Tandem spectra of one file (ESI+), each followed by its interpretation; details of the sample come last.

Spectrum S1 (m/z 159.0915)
98.9752;23
114.9826;3
116.9858;8
118.0651;2 (C8H8N+ (loss of C2H3N))
118.9672;3
130.0651;6 (C9H8N+ (loss of CH3N))
132.0807;34 (C9H10N+ (loss of HCN))
133.0844;1
134.9963;2
135.9564;4
142.0651;6 (C10H8N+ (loss of NH3))
153.9671;2
159.0915;100 (C10H11N2+ precursor)
Annotation?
Ion formula C10H11N2+; adduct and structure open. Estimated probability 1.00. Eluted at 61 s. CE 30.

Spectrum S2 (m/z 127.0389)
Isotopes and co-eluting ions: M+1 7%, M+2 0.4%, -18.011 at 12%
81.0335;1 (C5H5O+ (loss of CH2O2))
109.0285;1 (C6H5O2+ (loss of H2O))
127.0389;100 (C6H7O3+ precursor)
Which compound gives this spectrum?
Ion formula C6H7O3+; adduct and structure open. May be an in-source fragment. Estimated probability 1.00. Eluted at 66 s. CE 30.

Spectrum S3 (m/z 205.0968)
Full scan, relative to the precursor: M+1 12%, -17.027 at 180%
144.0807;6 (C10H10N+ (loss of CH3NO2))
146.0600;35 (C9H8NO+ (loss of C2H5NO))
159.0916;5 (C10H11N2+ (loss of CH2O2))
188.0705;100 (C11H10NO2+ (loss of NH3))
189.0741;4
Which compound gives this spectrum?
C11H12N2O2, seen as [M+H]+. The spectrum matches Tryptophan, OC(=O)C(N)Cc1c[nH]c2ccccc12 (MSI level 2). Alternative with the same formula: O=C(O)CNCc1c[nH]c2ccccc12. (Indoles and derivatives). Eluted at 61 s. CE 30.

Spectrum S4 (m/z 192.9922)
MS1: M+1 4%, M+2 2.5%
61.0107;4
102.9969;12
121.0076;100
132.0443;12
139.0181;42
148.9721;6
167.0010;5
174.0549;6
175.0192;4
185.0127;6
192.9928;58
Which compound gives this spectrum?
No confident match or formula. Eluted at 72 s. CE 30.

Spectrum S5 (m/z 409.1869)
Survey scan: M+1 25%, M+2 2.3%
134.8671;5
146.0608;11 (C9H8NO+)
188.0707;100 (C11H10NO2+)
189.0719;7
205.0969;42 (C11H13N2O2+)
265.0763;15
301.1179;10 (C16H17N2O4+)
307.0724;6
366.1437;10 (C20H20N3O4+ (loss of C2H5N))
Identity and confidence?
Ion formula C22H25N4O4+; adduct and structure open. Estimated probability 0.99. Eluted at 59 s. CE 30.
Ranked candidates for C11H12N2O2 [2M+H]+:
- Tryptophan, NC(Cc1c[nH]c2ccccc12)C(=O)O: 0.30
- 3-amino-3-(1H-indol-3-yl)propanoic acid, NC(CC(=O)O)c1c[nH]c2ccccc12: 0.04
- something else: 0.66

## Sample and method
Organism: Medicago sativa (alfalfa silage)
Mass spectrometer: Thermo Orbitrap Exploris 120
Study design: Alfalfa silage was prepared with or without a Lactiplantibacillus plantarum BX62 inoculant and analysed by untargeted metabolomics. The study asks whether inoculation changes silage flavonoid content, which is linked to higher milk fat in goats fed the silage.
Material: alfalfa silage
Method: positive mode
Treatment: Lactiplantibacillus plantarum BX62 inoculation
Run details: sample source: BX62 Silage; factor: BX62 inoculation
Dataset: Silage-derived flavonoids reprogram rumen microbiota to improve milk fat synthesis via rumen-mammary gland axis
